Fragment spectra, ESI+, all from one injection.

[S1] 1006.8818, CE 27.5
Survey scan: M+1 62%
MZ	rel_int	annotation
81.0702	63	C6H9+
83.0858	39	C6H11+
91.9520	61
93.0702	40	C7H9+
95.0859	100	C7H11+
97.1016	42	C7H13+
109.1017	52	C8H13+
121.1015	54	C9H13+
339.2916	32	C21H39O3+
631.5648	41	C41H75O4+
What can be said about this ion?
Composition C65H116NO6+; not identified further. Likely class: Glycerolipids. Eluted at 21.4 min.

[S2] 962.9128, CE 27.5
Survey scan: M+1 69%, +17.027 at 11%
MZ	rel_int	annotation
71.0859	47	C5H11+
81.0704	53	C6H9+
91.9537	83
95.0860	50	C7H11+
109.1018	49	C8H13+
439.3785	48	C27H51O4+
467.4107	52	C29H55O4+
663.6307	56	C43H83O4+
717.6755	44	C47H89O4+
745.7106	100	C49H93O4+
Identity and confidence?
Composition C61H120NO6+; not identified further. Likely class: Glycerolipids. Eluted at 22.4 min.

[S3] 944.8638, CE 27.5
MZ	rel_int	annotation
69.0704	38	C5H9+
81.0701	54	C6H9+
83.0859	53	C6H11+
91.9517	76
95.0859	68	C7H11+
97.1017	51	C7H13+
109.1017	39	C8H13+
617.5506	68	C40H73O4+
631.5613	34
645.5759	100
What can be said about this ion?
Composition C60H114NO6+; not identified further. Likely class: Glycerolipids. Eluted at 21.6 min.

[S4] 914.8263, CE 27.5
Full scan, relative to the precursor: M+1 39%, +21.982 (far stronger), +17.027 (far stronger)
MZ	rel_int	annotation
69.0703	69	C5H9+
81.0703	100	C6H9+
83.0857	88	C6H11+
91.9494	77
95.0859	88	C7H11+
97.1015	84	C7H13+
109.1019	70	C8H13+
123.1170	45	C9H15+
264.2677	45	C18H34N+
603.5344	64	C39H71O4+
Identity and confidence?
Composition C58H108NO6+; not identified further. Likely class: Glycerolipids. Eluted at 21.4 min.

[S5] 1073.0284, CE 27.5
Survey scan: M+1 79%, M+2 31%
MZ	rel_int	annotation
81.0701	65	C6H9+
83.0859	57	C6H11+
95.0859	83	C7H11+
97.1016	52	C7H13+
109.1019	59	C8H13+
549.4879	88
577.5187	61
773.7459	100	C51H97O4+
799.7532	73	C53H99O4+
827.7798	58
Identity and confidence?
Composition C69H134NO6+; not identified further. Likely class: Glycerolipids. Eluted at 23.1 min.

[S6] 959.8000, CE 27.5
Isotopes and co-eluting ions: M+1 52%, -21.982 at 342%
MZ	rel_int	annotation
67.0546	9	C5H7+
81.0703	13	C6H9+
91.9516	11
95.0859	15	C7H11+
653.5519	9
655.5609	9	C41H76NaO4+
659.5845	13
660.5995	11
677.5471	10
959.8064	100	C61H108NaO6+ precursor
What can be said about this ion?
Best ion formula, uncertain: C61H108NaO6+. Eluted at 21.4 min.

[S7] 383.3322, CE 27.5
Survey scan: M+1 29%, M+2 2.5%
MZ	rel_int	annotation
81.0704	6	C6H9+
83.0863	2	C6H11+
91.9533	2
95.0862	2	C7H11+
149.1327	2	C11H17+
194.1325	2
241.7817	2
247.2432	2	C18H31+ (C9H12O lost)
365.3219	2	C27H41+ (H2O lost)
383.3321	100	C27H43O+ precursor
Best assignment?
Best ion formula, uncertain: C27H43O+. Likely class: Steroids and steroid derivatives. Eluted at 23.8 min.

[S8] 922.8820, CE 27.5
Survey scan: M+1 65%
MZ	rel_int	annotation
71.0859	71	C5H11+
81.0703	65	C6H9+
91.9533	51
95.0861	79	C7H11+
109.1016	47	C8H13+
123.1174	53	C9H15+
523.4708	61	C33H63O4+
649.6129	100	C42H81O4+
677.6478	42	C44H85O4+
705.6788	44	C46H89O4+
Annotation?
Composition C58H116NO6+; not identified further. Eluted at 22.2 min.

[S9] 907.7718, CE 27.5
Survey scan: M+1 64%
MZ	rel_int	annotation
81.0704	6	C6H9+
83.0860	4	C6H11+
91.9511	9
95.0862	7	C7H11+
97.1018	5	C7H13+
100.8646	5
577.5225	4
603.5353	20
625.5190	30
907.7756	100	C57H104NaO6+ precursor
Identity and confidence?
Best ion formula, uncertain: C57H104NaO6+. Eluted at 21.2 min.

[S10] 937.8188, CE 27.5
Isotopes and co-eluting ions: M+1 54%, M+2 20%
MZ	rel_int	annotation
81.0703	6	C6H9+
91.9534	6
95.0860	6	C7H11+
605.5534	5
627.5346	6
631.5696	5
633.5815	10
653.5511	6	C41H74NaO4+
655.5650	12
937.8224	100	C59H110NaO6+ precursor
Best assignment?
Likely formula C59H110O6 ([M+Na]+, ion C59H110NaO6+). Likely class: Glycerolipids. Eluted at 21.7 min.

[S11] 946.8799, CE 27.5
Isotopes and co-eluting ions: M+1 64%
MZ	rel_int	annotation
81.0701	38	C6H9+
83.0856	33	C6H11+
91.9507	47
95.0860	53	C7H11+
97.1015	25	C7H13+
109.1017	32	C8H13+
121.1017	27	C9H13+
577.5169	25	C37H69O4+
603.5331	33	C39H71O4+
647.5966	100	C42H79O4+
Best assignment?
Composition C60H116NO6+; not identified further. Likely class: Glycerolipids. Eluted at 21.8 min.

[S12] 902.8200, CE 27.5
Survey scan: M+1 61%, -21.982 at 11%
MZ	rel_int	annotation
91.9494	90
91.9556	41
120.0916	23
145.1029	23	C11H13+
145.1163	27
242.1143	24
265.2552	34	C18H33O+
603.5337	100	C39H71O4+
732.2352	27
774.8118	27	C52H104NO2+ (C5H4O4 lost)
Best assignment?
Formula only (level 4): ion C57H108NO6+; adduct uncertain. Eluted at 24.7 min.

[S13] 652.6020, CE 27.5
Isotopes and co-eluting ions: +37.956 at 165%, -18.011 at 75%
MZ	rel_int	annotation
83.0865	15	C6H11+
91.9526	74
95.0865	19	C7H11+
135.1178	28	C10H15+
147.1175	20	C11H15+
369.3520	100	C27H45+
498.3759	19
What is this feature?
cholesteryl ester; CE 17:2; C44H74O2; [M+NH4]+. Eluted at 21.5 min.

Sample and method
Species: Mus musculus
Acquired on: Thermo Q Exactive Orbitrap
Study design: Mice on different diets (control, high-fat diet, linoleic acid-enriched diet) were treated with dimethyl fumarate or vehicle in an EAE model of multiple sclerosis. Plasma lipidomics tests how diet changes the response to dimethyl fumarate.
Sample: material: blood plasma; medium: linoleic acid-enriched diet; treatment: dimethyl fumarate; sample source: Plasma
Study: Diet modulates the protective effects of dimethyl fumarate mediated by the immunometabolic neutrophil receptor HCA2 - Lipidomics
